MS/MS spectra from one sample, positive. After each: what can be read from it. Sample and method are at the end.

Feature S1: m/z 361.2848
81.0702; 12 [C6H9+] | 95.0856; 6 [C7H11+] | 147.0809; 14 [C10H11O+] | 151.0754; 11 [C9H11O2+] | 161.0960; 6 [C11H13O+] | 163.0757; 10 [C10H11O2+ loss of C12H26N2] | 164.0709; 5 [C9H10NO2+ loss of C13H27N] | 171.1161; 5 [C13H15+ loss of C9H22N2O2] | 175.0755; 13 [C11H11O2+ loss of C11H26N2] | 185.1327; 5 [C14H17+ loss of C8H20N2O2]
203.1071; 5 [C13H15O2+ loss of C9H22N2] | 227.1788; 9 [C17H23+ loss of C5H14N2O2] | 245.1903; 18 [C17H25O+ loss of C5H12N2O] | 255.1748; 8 | 273.1853; 12 [C18H25O2+ loss of C4H12N2] | 290.2111; 13 [C18H28NO2+ loss of C4H9N] | 344.2586; 56 [C22H34NO2+ loss of NH3] | 361.2856; 100 [C22H37N2O2+ precursor]
Annotation: Ion formula C22H37N2O2+; adduct and structure open. Estimated probability 0.96. Elutes at 3.7 min.

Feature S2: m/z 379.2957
81.0701; 8 [C6H9+] | 109.1012; 4 | 123.1169; 4 | 147.0805; 8 [C10H11O+] | 151.0755; 5 [C9H11O2+] | 161.0964; 3 | 163.0755; 7 [C10H11O2+] | 175.0757; 9 [C11H11O2+] | 175.1116; 4 | 203.1065; 4 [C13H15O2+ loss of C9H24N2O]
227.1796; 6 | 245.1903; 12 [C17H25O+ loss of C5H14N2O2] | 255.1746; 6 | 273.1852; 11 | 290.2117; 10 [C18H28NO2+ loss of C4H11NO] | 344.2588; 44 [C22H34NO2+ loss of H2O + NH3] | 361.2853; 100 [C22H37N2O2+ loss of H2O] | 379.2959; 29 [C22H39N2O3+ precursor]
Annotation: Ion C22H39N2O3+, likely [M+H]+ of C22H38N2O3; structure open. Estimated probability 0.91. Elutes at 3.7 min.

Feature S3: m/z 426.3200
107.0857; 7 [C8H11+] | 133.1013; 7 [C10H13+] | 145.1012; 6 [C11H13+] | 147.1170; 9 [C11H15+] | 159.1170; 9 [C12H15+] | 161.1327; 7 [C12H17+] | 211.1485; 6 [C16H19+] | 213.1640; 8 [C16H21+] | 245.1543; 6 | 247.1695; 10
259.1698; 6 | 261.1852; 10 | 319.2416; 6 | 337.2528; 11 [C24H33O+ loss of H11NO4] | 354.2514; 63 | 355.2636; 91 [C24H35O2+ loss of H9NO3] | 372.2621; 38 | 373.2742; 100 [C24H37O3+ loss of 2 H2O + NH3]
Annotation: cholic acid, CC(CCC(=O)O)C1CCC2C3C(O)CC4CC(O)CCC4(C)C3CC(O)C12C or a close isomer (C24H40O5, [M+NH4]+). Likely class: Steroids and steroid derivatives. Estimated probability 0.91. Elutes at 3.7 min.
Possible structures for C24H40O5 [M+NH4]+ (probability): cholic acid, CC(CCC(=O)O)C1CCC2C3C(O)CC4CC(O)CCC4(C)C3CC(O)C12C 0.25; Muricholic acid, CC(CCC(=O)O)C1CCC2C3C(O)C(O)C4CC(O)CCC4(C)C3CCC12C 0.10; CC(CCC(=O)O)C1CCC2C3C(O)CC4CC(O)CCC4(C)C3C(O)CC12C 0.06; CC(CCC(=O)O)C1CC(O)C2C3CCC4CC(O)CCC4(C)C3C(O)CC12C 0.05; CC(CCC(=O)O)C1C(O)CC2C3C(O)CC4CCCCC4(C)C3CC(O)C21C 0.05; other 0.49

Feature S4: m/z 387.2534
105.0700; 3 | 143.0858; 7 [C11H11+] | 145.1012; 7 [C11H13+] | 157.1016; 4 [C12H13+] | 159.1169; 7 [C12H15+] | 171.1169; 8 [C13H15+] | 185.1327; 6 [C14H17+] | 197.1327; 3 | 211.1484; 3 | 253.1953; 100 [C19H25+ loss of C5H10O4]
254.2033; 4 | 271.2061; 26 [C19H27O+ loss of C5H8O3] | 325.2526; 14 [C23H33O+ loss of CH2O3] | 351.2329; 11 [C24H31O2+ loss of 2 H2O] | 369.2428; 15 [C24H33O3+ loss of H2O] | 387.2530; 7 [C24H35O4+ precursor]
Annotation: Ion formula C24H35O4+; adduct and structure open. Likely class: Steroids and steroid derivatives. Estimated probability 1.00. Elutes at 3.7 min.

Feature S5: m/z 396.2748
145.1014; 4 | 217.1225; 4 | 251.1797; 18 [C19H23+ loss of C3H15NO5] | 255.1741; 4 | 267.1750; 6 [C19H23O+ loss of C3H15NO4] | 269.1903; 100 [C19H25O+ loss of C3H13NO4] | 279.2104; 4 [C21H27+ loss of CH11NO5] | 297.2215; 20 [C21H29O+ loss of CH9NO4] | 307.2058; 5 [C22H27O+ loss of H11NO4] | 325.2167; 41 [C22H29O2+ loss of H9NO3]
343.2272; 91 [C22H31O3+ loss of 2 H2O + NH3] | 361.2379; 25 [C22H33O4+ loss of H2O + NH3] | 396.2767; 11 [C22H38NO5+ precursor]
Annotation: Ion formula C22H38NO5+; adduct and structure open. Likely class: Steroids and steroid derivatives. Estimated probability 0.98. Elutes at 3.7 min.

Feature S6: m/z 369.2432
109.1016; 3 | 143.0859; 7 [C11H11+] | 145.1009; 9 [C11H13+] | 147.1169; 3 | 157.1015; 6 [C12H13+] | 159.1173; 9 [C12H15+] | 171.1169; 8 [C13H15+ loss of C11H18O3] | 173.1328; 4 [C13H17+ loss of C11H16O3] | 185.1324; 4 [C14H17+ loss of C10H16O3] | 197.1326; 5 [C15H17+ loss of C9H16O3]
199.1483; 3 | 251.1800; 4 | 253.1954; 100 [C19H25+ loss of C5H8O3] | 254.2024; 4 | 325.2527; 14 [C23H33O+ loss of CO2] | 351.2328; 7 [C24H31O2+ loss of H2O] | 369.2435; 13 [C24H33O3+ precursor]
Annotation: Ion formula C24H33O3+; adduct and structure open. Likely class: Steroids and steroid derivatives. Estimated probability 1.00. Co-elutes with S4, which gives this ion as a fragment: possibly formed in the source. Elutes at 3.8 min.

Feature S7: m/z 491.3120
84.0810; 67 [C5H10N+] | 86.0967; 9 [C5H12N+] | 100.1122; 10 [C6H14N+] | 128.0709; 17 [C6H10NO2+] | 128.1070; 10 [C7H14NO+] | 130.0866; 20 [C6H12NO2+] | 166.1592; 19 [C11H20N+] | 183.1861; 16 [C11H23N2+] | 255.1713; 28 [C13H23N2O3+] | 327.1954; 20 [C21H27O3+ loss of C6H16N2O3]
389.2061; 8 [C21H29N2O5+ loss of C6H14O] | 404.2311; 12 [C22H32N2O5+•] | 405.2392; 12 [C22H33N2O5+ loss of C5H10O] | 410.2684; 9 [C26H36NO3+ loss of CH7NO3] | 428.2781; 8 | 455.2895; 11 [C27H39N2O4+ loss of 2 H2O] | 473.3015; 100 [C27H41N2O5+ loss of H2O] | 491.3128; 21 [C27H43N2O6+ precursor]
Annotation: Tentative composition C27H43N2O6+. Estimated probability 0.77. Elutes at 3.8 min.

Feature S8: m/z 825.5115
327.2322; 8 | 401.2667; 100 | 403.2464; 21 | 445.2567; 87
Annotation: Not annotated. Elutes at 3.8 min.

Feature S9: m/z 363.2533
107.0856; 4 [C8H11+] | 143.0858; 5 [C11H11+] | 145.1013; 10 [C11H13+] | 147.1171; 6 [C11H15+] | 157.1014; 5 [C12H13+] | 159.1171; 12 [C12H15+] | 171.1171; 8 [C13H15+ loss of C9H20O4] | 217.1226; 7 [C14H17O2+ loss of C8H18O2] | 231.1385; 4 [C15H19O2+ loss of C7H16O2] | 245.1540; 5 [C16H21O2+ loss of C6H14O2]
251.1801; 5 [C19H23+ loss of C3H12O4] | 253.1955; 76 [C19H25+ loss of C3H10O4] | 254.2031; 5 | 271.2061; 5 [C19H27O+ loss of C3H8O3] | 281.2266; 7 [C21H29+ loss of CH6O4] | 309.2217; 8 [C22H29O+ loss of 3 H2O] | 327.2324; 100 [C22H31O2+ loss of 2 H2O] | 345.2428; 13 [C22H33O3+ loss of H2O]
Annotation: Ion C22H35O4+, likely [M+H]+ of C22H34O4; structure open. Likely class: Steroids and steroid derivatives. Estimated probability 0.83. Elutes at 3.8 min.
Possible structures (probability): Dinorhyocholic acid, CC(C(=O)O)C1CCC2C3C(O)C(O)C4CC(O)CCC4(C)C3CCC12C as [M+H-H2O]+ 0.12; CC1C(=O)OC2CC3C4CCC5CC(O)C(O)CC5(C)C4CCC3(C)C21 as [M+H]+ 0.09; CC(C(=O)O)C1CCC2C3CCC4CC(O)CCC4(C)C3C(=O)CC12C as [M+H]+ 0.08; Dinoravicholic acid, CC(C(=O)O)C1C(O)CC2C3C(O)CC4CC(O)CCC4(C)C3CCC21C as [M+H-H2O]+ 0.07; other 0.64

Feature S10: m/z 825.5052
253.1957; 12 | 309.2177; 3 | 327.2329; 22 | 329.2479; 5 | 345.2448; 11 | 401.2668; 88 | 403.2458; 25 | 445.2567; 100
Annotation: No confident match or formula. Elutes at 3.8 min.

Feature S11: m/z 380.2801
159.1171; 4 | 253.1955; 35 [C19H25+ loss of C3H13NO4] | 309.2216; 5 [C22H29O+ loss of H9NO3] | 327.2324; 100 [C22H31O2+ loss of 2 H2O + NH3] | 345.2427; 24 [C22H33O3+ loss of H2O + NH3]
Annotation: Ion formula C22H38NO4+; adduct and structure open. Estimated probability 0.96. Elutes at 3.8 min.

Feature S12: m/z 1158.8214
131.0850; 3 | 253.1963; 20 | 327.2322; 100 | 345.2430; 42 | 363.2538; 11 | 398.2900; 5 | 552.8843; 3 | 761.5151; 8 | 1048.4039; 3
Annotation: No confident match or formula. Elutes at 3.8 min.

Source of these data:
Organism or sample type: Mus musculus
MS platform: Q Exactive
Study design: Fecal metabolomics of mice lacking the bile acid regulators Fxr and Shp (double knockout) and wild type, of both sexes, to study sex differences in bile acid excretion and liver cancer risk. Two samples come from mice given a bile acid sequestrant (cholestyramine).
Method: LC-MS/MS positive mode, Q Exactive, C18
Extract: 50% methanol in water
Material: feces
Data set: Sex differences in HCC mouse fecal
Keywords: bile acids, cholestasis, sex differences, fecal
